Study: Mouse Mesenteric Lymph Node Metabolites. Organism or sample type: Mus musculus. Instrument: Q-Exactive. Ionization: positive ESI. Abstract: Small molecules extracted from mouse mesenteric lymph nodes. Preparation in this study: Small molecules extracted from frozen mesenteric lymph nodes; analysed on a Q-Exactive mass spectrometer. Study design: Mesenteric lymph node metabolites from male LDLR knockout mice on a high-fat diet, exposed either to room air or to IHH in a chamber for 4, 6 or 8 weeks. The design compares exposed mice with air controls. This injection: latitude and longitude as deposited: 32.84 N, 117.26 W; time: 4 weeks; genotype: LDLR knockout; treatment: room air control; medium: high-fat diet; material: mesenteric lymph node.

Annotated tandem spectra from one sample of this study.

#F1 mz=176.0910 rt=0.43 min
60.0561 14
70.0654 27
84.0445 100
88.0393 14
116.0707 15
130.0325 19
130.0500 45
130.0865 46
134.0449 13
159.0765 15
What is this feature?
C7H14NO4+; most likely C7H13NO4 as [M+H]+. No structure assigned. (p = 0.95).
Fragment ions: 134.0449 C4H8NO4+ (C3H6 lost); 130.0865 C6H12NO2+ (CH2O2 lost); 130.0500 C5H8NO3+ (C2H6O lost); 116.0707 C5H10NO2+ (C2H4O2 lost); 88.0393 C3H6NO2+ (C4H8O2 lost); 84.0445 C4H6NO+ (C3H8O3 lost); 70.0654 C4H8N+
Ranked candidates for C7H13NO4 [M+H]+: Poly(gamma-ethyl L-glutamate), CCOC(=O)CCC(N)C(=O)O: 0.47; not listed: 0.53

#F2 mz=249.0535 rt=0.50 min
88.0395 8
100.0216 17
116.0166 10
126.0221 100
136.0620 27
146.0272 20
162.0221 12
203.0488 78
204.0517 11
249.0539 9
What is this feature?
C8H13N2O5S+; most likely C8H12N2O5S as [M+H]+. No structure assigned. (p = 0.90).
Fragment ions: 249.0539 precursor; 203.0488 C7H11N2O3S+ (CH2O2 lost); 162.0221 C5H8NO3S+ (C3H5NO2 lost); 146.0272 C5H8NO2S+; 126.0221 C2H8NO3S+; 116.0166 C4H6NOS+; 100.0216 C4H6NS+; 88.0395 C3H6NO2+
Ranked candidates for C8H12N2O5S [M+H]+: CC1(C(=O)O)NC(C(=O)NCC(=O)O)CS1 (in silico): 0.11; O=C(O)CNC(=O)C1CSCC(C(=O)O)N1 (in silico): 0.08; not listed: 0.81

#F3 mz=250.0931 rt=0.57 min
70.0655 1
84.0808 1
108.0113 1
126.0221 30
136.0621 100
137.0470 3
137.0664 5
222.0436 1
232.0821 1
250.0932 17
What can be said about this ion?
Ion formula C10H12N5O3+; adduct and structure open. (p = 1.00).
Fragment ions: 250.0932 precursor; 136.0621 C5H6N5+
Ranked candidates: Adenosine, Nc1ncnc2c1ncn2C1OC(CO)C(O)C1O as [M+H-H2O]+: 0.30; Nc1ncnc2c1ncn2C1OC(CO)=CC1O as [M+H]+: 0.07; 5-(6-aminopurin-9-yl)-3-hydroxyoxolane-2-carbaldehyde, Nc1ncnc2c1ncn2C1CC(O)C(C=O)O1 as [M+H]+: 0.05; not listed: 0.58

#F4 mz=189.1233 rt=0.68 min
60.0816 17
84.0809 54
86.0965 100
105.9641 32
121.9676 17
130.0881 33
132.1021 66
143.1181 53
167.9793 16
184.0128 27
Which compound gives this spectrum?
C8H17N2O3+; most likely C8H16N2O3 as [M+H]+. No structure assigned. (p = 0.94).
Fragment ions: 143.1181 C7H15N2O+ (CH2O2 lost); 132.1021 C6H14NO2+ (C2H3NO lost); 86.0965 C5H12N+; 84.0809 C5H10N+; 60.0816 C3H10N+
Ranked candidates for C8H16N2O3 [M+H]+: Gly-Ile, CCC(C)C(NC(=O)CN)C(=O)O: 0.16; Gly-Leu, CC(C)CC(NC(=O)CN)C(=O)O: 0.09; not listed: 0.75

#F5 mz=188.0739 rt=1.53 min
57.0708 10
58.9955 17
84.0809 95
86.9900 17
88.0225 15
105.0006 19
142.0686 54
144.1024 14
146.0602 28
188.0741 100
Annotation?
Ion formula C8H14NO2S+; adduct and structure open. Likely class: Carboxylic acids and derivatives. (p = 0.97).
Fragment ions: 188.0741 precursor; 144.1024 C7H14NO2+ (CS lost); 142.0686 C7H12NS+ (CH2O2 lost); 105.0006 C3H5O2S+ (C5H9N lost); 88.0225 C3H6NS+; 86.9900 C3H3OS+; 84.0809 C5H10N+; 58.9955 C2H3S+; 57.0708 C4H9+

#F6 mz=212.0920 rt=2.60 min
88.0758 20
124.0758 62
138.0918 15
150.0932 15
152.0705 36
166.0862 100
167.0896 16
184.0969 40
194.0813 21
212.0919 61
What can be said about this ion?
C10H14NO4+; most likely C10H13NO4 as [M+H]+. No structure assigned. (p = 0.85).
Fragment ions: 212.0919 precursor; 194.0813 C10H12NO3+ (H2O lost); 184.0969 C9H14NO3+ (CO lost); 166.0862 C9H12NO2+ (CH2O2 lost); 152.0705 C8H10NO2+ (C2H4O2 lost); 138.0918 C8H12NO+ (C2H2O3 lost); 124.0758 C7H10NO+ (C3H4O3 lost); 88.0758 C4H10NO+

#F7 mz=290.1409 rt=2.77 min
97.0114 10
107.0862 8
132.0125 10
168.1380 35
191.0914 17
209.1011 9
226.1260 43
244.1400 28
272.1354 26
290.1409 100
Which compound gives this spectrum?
C13H24NO4S+; most likely C13H23NO4S as [M+H]+. No structure assigned. (p = 0.93).
Fragment ions: 290.1409 precursor; 226.1260 C12H20NOS+ (CH2O2 + H2O lost); 209.1011 C12H17OS+ (CH7NO3 lost); 168.1380 C10H18NO+; 132.0125 C4H6NO2S+; 107.0862 C8H11+; 97.0114 C5H5S+
Ranked candidates for C13H23NO4S [M+H]+: O=C(O)CCCCCCCCC1NC(C(=O)O)CS1 (in silico): 0.18; not listed: 0.82

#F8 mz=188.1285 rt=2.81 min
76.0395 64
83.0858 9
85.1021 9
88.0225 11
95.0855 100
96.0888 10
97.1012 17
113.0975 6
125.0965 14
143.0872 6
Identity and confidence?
C9H18NO3+; most likely C9H17NO3 as [M+H]+. No structure assigned. (p = 0.97).
Fragment ions: 125.0965 C8H13O+ (CH5NO2 lost); 113.0975 C7H13O+ (C2H5NO2 lost); 97.1012 C7H13+ (C2H5NO3 lost); 95.0855 C7H11+ (C2H7NO3 lost); 85.1021 C6H13+; 83.0858 C6H11+; 76.0395 C2H6NO2+
Ranked candidates for C9H17NO3 [M+H]+: N-Heptanoylglycine, CCCCCCC(=O)NCC(=O)O: 0.46; 4-methylhexanoylglycine, CCC(C)CCC(=O)NCC(=O)O: 0.14; CC(C)CCCC(=O)NCC(=O)O (in silico): 0.04; not listed: 0.36

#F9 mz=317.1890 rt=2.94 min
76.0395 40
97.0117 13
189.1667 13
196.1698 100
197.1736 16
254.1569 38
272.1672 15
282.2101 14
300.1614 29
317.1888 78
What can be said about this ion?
C15H29N2O3S+; most likely C15H28N2O3S as [M+H]+. No structure assigned. Likely class: Carboxylic acids and derivatives. (p = 0.73).
Fragment ions: 317.1888 precursor; 300.1614 C15H26NO3S+ (NH3 lost); 272.1672 C14H26NO2S+ (CH3NO lost); 254.1569 C14H24NOS+ (CH5NO2 lost); 196.1698 C12H22NO+; 189.1667 C11H25S+; 97.0117 C5H5S+; 76.0395 C2H6NO2+

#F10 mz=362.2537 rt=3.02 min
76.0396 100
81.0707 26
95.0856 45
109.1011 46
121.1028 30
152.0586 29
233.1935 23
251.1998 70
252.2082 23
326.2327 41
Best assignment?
C18H36NO6+; most likely C18H35NO6 as [M+H]+. No structure assigned. (p = 0.95).
Fragment ions: 326.2327 C18H32NO4+ (2 H2O lost); 251.1998 C16H27O2+; 109.1011 C8H13+; 95.0856 C7H11+; 81.0707 C6H9+; 76.0396 C2H6NO2+
Ranked candidates for C18H35NO6 [M+H]+: O=C(O)CNC(=O)CCCCCCCC(O)C(O)CCCCCCO (in silico): 0.16; not listed: 0.84

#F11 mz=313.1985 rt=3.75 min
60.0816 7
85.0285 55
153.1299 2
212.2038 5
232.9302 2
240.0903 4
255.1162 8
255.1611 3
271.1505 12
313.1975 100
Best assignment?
C15H30NaO5+; most likely C15H30O5 as [M+Na]+. No structure assigned. This ion alone may not settle the call. (p = 0.92).
Fragment ions: 313.1975 precursor; 271.1505 C12H24NaO5+ (C3H6 lost); 85.0285 C4H5O2+

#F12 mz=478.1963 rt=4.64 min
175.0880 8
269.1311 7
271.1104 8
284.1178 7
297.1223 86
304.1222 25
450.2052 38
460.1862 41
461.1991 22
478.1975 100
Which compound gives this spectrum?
Ion formula C26H28N3O6+; adduct and structure open. (p = 0.91).
Fragment ions: 478.1975 precursor; 460.1862 C26H26N3O5+ (H2O lost); 450.2052 C25H28N3O5+ (CO lost); 297.1223 C17H17N2O3+; 284.1178 C19H14N3+; 269.1311 C21H17+; 175.0880 C10H11N2O+
